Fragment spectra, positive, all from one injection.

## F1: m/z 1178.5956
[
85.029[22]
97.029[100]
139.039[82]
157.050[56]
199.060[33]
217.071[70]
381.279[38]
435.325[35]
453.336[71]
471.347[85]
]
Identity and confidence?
C56H92NO25+; most likely C56H88O25 as [M+NH4]+. No structure assigned. RT = 5.9 min.
Assigned peaks: 85.029: C4H5O2+; 97.029: C5H5O2+; 139.039: C7H7O3+; 157.050: C7H9O4+; 199.060: C9H11O5+; 217.071: C9H13O6+; 381.279: C26H37O2+; 435.325: C30H43O2+; 453.336: C30H45O3+; 471.347: C30H47O4+

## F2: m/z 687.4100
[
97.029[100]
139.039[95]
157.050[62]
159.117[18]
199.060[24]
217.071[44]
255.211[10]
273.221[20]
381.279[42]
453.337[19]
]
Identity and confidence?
Composition C39H59O10+; not identified further. Likely class: Steroids and steroid derivatives. RT = 5.9 min.
Assigned peaks: 97.029: C5H5O2+; 139.039: C7H7O3+; 157.050: C7H9O4+; 159.117: C12H15+; 199.060: C9H11O5+; 217.071: C9H13O6+; 255.211: C19H27+; 273.221: C19H29O+; 381.279: C26H37O2+; 453.337: C30H45O3+

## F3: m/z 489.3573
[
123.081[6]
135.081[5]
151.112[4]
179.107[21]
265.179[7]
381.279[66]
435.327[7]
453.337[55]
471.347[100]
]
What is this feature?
Composition C30H49O5+; not identified further. RT = 5.9 min.
Assigned peaks: 123.081: C8H11O+; 135.081: C9H11O+; 151.112: C10H15O+; 179.107: C11H15O2+; 435.327: C30H43O2+ (3 H2O lost); 453.337: C30H45O3+ (2 H2O lost); 471.347: C30H47O4+ (H2O lost)

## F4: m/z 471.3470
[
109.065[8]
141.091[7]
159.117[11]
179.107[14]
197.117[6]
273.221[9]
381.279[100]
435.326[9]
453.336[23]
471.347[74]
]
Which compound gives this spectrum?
Composition C30H47O4+; not identified further. RT = 6.0 min.
Assigned peaks: 109.065: C7H9O+; 141.091: C8H13O2+; 159.117: C12H15+; 179.107: C11H15O2+; 197.117: C11H17O3+; 273.221: C19H29O+; 381.279: C26H37O2+ (C4H10O2 lost); 435.326: C30H43O2+ (2 H2O lost); 453.336: C30H45O3+ (H2O lost); 471.347: C30H47O4+ precursor

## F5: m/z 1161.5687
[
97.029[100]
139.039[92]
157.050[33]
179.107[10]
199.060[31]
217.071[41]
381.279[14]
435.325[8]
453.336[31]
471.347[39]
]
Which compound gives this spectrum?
Composition C56H89O25+; not identified further. Likely class: Prenol lipids. RT = 6.0 min.
Assigned peaks: 97.029: C5H5O2+; 139.039: C7H7O3+; 157.050: C7H9O4+; 179.107: C11H15O2+; 199.060: C9H11O5+; 217.071: C9H13O6+; 381.279: C26H37O2+; 435.325: C30H43O2+; 453.336: C30H45O3+; 471.347: C30H47O4+

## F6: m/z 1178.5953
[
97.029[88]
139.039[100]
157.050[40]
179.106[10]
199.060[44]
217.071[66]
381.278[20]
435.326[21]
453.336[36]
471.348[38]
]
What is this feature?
C56H92NO25+; most likely C56H88O25 as [M+NH4]+. No structure assigned. Likely class: Steroids and steroid derivatives. RT = 6.0 min.
Assigned peaks: 97.029: C5H5O2+; 139.039: C7H7O3+; 157.050: C7H9O4+; 179.106: C11H15O2+; 199.060: C9H11O5+; 217.071: C9H13O6+; 381.278: C26H37O2+; 435.326: C30H43O2+; 453.336: C30H45O3+; 471.348: C30H47O4+

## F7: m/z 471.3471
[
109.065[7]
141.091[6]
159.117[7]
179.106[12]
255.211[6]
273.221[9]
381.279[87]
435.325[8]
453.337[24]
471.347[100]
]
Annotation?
Composition C30H47O4+; not identified further. RT = 6.0 min.
Assigned peaks: 109.065: C7H9O+; 141.091: C8H13O2+; 159.117: C12H15+; 179.106: C11H15O2+; 255.211: C19H27+; 273.221: C19H29O+; 381.279: C26H37O2+ (C4H10O2 lost); 435.325: C30H43O2+ (2 H2O lost); 453.337: C30H45O3+ (H2O lost); 471.347: C30H47O4+ precursor

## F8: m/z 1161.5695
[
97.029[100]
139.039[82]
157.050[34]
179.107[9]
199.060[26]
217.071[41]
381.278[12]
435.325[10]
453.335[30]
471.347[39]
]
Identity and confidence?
Composition C56H89O25+; not identified further. Likely class: Prenol lipids. RT = 6.0 min.
Assigned peaks: 97.029: C5H5O2+; 139.039: C7H7O3+; 157.050: C7H9O4+; 179.107: C11H15O2+; 199.060: C9H11O5+; 217.071: C9H13O6+; 381.278: C26H37O2+; 435.325: C30H43O2+; 453.335: C30H45O3+; 471.347: C30H47O4+

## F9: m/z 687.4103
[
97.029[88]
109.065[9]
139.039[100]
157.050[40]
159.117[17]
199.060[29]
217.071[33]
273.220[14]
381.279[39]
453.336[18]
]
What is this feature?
Composition C39H59O10+; not identified further. Likely class: Steroids and steroid derivatives. RT = 6.0 min.
Assigned peaks: 97.029: C5H5O2+; 109.065: C7H9O+; 139.039: C7H7O3+; 157.050: C7H9O4+; 159.117: C12H15+; 199.060: C9H11O5+; 217.071: C9H13O6+; 381.279: C26H37O2+; 453.336: C30H45O3+

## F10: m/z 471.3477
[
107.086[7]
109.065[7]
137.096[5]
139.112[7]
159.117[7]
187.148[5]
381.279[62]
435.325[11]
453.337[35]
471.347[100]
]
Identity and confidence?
Composition C30H47O4+; not identified further. RT = 6.0 min.
Assigned peaks: 107.086: C8H11+; 109.065: C7H9O+; 137.096: C9H13O+; 139.112: C9H15O+; 159.117: C12H15+; 187.148: C14H19+; 381.279: C26H37O2+ (C4H10O2 lost); 435.325: C30H43O2+ (2 H2O lost); 453.337: C30H45O3+ (H2O lost); 471.347: C30H47O4+ precursor

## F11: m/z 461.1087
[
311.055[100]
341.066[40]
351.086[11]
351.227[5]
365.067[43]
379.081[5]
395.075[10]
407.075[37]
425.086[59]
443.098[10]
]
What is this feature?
C22H21O11+; most likely C22H20O11 as [M+H]+. No structure assigned. RT = 6.0 min.
Assigned peaks: 311.055: C17H11O6+; 341.066: C18H13O7+; 351.086: C20H15O6+; 365.067: C20H13O7+ (C2H8O4 lost); 379.081: C21H15O7+ (CH6O4 lost); 395.075: C21H15O8+ (CH6O3 lost); 407.075: C22H15O8+ (3 H2O lost); 425.086: C22H17O9+ (2 H2O lost); 443.098: C22H19O10+ (H2O lost)

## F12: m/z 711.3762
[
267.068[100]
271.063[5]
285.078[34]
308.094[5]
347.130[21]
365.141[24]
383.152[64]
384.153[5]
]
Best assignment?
Not annotated. RT = 6.0 min

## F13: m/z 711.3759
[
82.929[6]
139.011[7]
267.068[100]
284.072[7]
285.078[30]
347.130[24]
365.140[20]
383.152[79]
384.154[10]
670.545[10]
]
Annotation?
Unassigned. RT = 6.1 min

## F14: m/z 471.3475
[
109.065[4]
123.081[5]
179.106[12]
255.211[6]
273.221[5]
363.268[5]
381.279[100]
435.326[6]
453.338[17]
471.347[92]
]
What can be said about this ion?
Composition C30H47O4+; not identified further. RT = 6.1 min.
Assigned peaks: 109.065: C7H9O+; 123.081: C8H11O+; 179.106: C11H15O2+; 255.211: C19H27+; 273.221: C19H29O+; 381.279: C26H37O2+ (C4H10O2 lost); 435.326: C30H43O2+ (2 H2O lost); 453.338: C30H45O3+ (H2O lost); 471.347: C30H47O4+ precursor

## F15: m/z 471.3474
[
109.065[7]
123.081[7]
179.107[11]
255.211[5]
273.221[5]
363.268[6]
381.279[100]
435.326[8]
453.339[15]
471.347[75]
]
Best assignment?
Composition C30H47O4+; not identified further. RT = 6.1 min.
Assigned peaks: 109.065: C7H9O+; 123.081: C8H11O+; 179.107: C11H15O2+; 255.211: C19H27+; 273.221: C19H29O+; 381.279: C26H37O2+ (C4H10O2 lost); 435.326: C30H43O2+ (2 H2O lost); 471.347: C30H47O4+ precursor

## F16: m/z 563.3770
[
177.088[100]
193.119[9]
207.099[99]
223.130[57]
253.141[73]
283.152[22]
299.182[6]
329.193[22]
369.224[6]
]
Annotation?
Unassigned. RT = 6.1 min

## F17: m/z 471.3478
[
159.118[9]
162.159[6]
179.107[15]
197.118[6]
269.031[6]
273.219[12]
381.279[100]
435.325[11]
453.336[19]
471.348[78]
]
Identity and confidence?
Composition C30H47O4+; not identified further. RT = 6.2 min.
Assigned peaks: 159.118: C12H15+; 179.107: C11H15O2+; 197.118: C11H17O3+; 381.279: C26H37O2+ (C4H10O2 lost); 435.325: C30H43O2+ (2 H2O lost); 453.336: C30H45O3+ (H2O lost); 471.348: C30H47O4+ precursor

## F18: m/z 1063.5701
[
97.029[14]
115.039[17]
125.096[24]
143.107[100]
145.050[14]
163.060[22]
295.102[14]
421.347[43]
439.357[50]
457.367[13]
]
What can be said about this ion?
Composition C52H87O22+; not identified further. Likely class: Steroids and steroid derivatives. RT = 6.2 min.
Assigned peaks: 97.029: C5H5O2+; 115.039: C5H7O3+; 125.096: C8H13O+; 143.107: C8H15O2+; 145.050: C6H9O4+; 163.060: C6H11O5+; 295.102: C11H19O9+; 421.347: C30H45O+; 439.357: C30H47O2+; 457.367: C30H49O3+

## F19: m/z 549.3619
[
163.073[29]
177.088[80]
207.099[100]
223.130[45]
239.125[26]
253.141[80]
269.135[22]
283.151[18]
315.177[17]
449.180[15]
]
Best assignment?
No confident match or formula. RT = 6.2 min

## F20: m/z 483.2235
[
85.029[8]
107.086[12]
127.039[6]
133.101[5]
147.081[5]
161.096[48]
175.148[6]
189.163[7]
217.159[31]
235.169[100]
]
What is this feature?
Composition C24H35O10+; not identified further. Likely class: Prenol lipids. RT = 6.2 min.
Assigned peaks: 85.029: C4H5O2+; 107.086: C8H11+; 127.039: C6H7O3+; 133.101: C10H13+; 147.081: C10H11O+; 161.096: C11H13O+; 175.148: C13H19+; 189.163: C14H21+; 217.159: C15H21O+; 235.169: C15H23O2+

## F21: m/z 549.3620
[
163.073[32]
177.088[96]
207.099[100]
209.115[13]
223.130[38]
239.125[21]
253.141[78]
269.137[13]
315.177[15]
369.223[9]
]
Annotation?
No annotation. RT = 6.2 min

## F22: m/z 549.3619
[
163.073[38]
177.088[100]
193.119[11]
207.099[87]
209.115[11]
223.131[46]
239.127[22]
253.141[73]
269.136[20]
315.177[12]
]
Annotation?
Unknown. RT = 6.2 min

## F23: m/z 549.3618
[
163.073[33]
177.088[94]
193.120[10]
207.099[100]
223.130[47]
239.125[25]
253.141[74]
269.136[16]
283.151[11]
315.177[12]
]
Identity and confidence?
Unknown. RT = 6.3 min

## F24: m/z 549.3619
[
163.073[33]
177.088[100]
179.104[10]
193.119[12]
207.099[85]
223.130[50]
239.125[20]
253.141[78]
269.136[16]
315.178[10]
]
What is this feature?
No annotation. RT = 6.3 min

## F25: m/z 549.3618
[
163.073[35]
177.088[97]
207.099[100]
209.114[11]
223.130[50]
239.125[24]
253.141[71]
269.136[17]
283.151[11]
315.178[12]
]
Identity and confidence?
Not annotated. RT = 6.3 min

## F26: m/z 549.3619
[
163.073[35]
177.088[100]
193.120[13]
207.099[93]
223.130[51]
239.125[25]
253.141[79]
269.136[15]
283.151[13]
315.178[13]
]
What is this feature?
Not annotated. RT = 6.4 min

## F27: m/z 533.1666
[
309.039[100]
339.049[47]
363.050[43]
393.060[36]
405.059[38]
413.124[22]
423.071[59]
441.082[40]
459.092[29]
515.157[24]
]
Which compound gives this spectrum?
No annotation. RT = 6.4 min

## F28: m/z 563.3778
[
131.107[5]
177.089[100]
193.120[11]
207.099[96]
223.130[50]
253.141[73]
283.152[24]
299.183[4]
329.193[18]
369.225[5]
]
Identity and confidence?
No confident match or formula. RT = 6.4 min

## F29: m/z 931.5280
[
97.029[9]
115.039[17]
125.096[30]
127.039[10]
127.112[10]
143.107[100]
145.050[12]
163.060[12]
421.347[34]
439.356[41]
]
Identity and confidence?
C47H79O18+; most likely C47H78O18 as [M+H]+. No structure assigned. RT = 6.4 min.
Assigned peaks: 97.029: C5H5O2+; 115.039: C5H7O3+; 125.096: C8H13O+; 127.039: C6H7O3+; 127.112: C8H15O+; 143.107: C8H15O2+; 145.050: C6H9O4+; 163.060: C6H11O5+; 421.347: C30H45O+; 439.356: C30H47O2+

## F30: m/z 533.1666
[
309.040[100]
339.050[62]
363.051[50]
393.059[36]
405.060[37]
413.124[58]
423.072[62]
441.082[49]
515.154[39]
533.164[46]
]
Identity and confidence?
Level 4: C20H21FN10O7 | [M+H]+. RT = 6.4 min.
Assigned peaks: 363.051: C15H10FN3O7+•; 405.060: C15H10FN6O7+; 413.124: C16H14FN10O3+; 423.072: C18H10FN7O5+•; 441.082: C18H12FN7O6+•; 515.154: C20H20FN10O6+ (H2O lost); 533.164: C20H22FN10O7+ precursor

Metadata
Source: Ratibida pinnata
Instrument: Orbitrap Fusion
Material: leaf
Setting: botanical garden, adult live plants
Data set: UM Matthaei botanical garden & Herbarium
Tags: Plant peptides
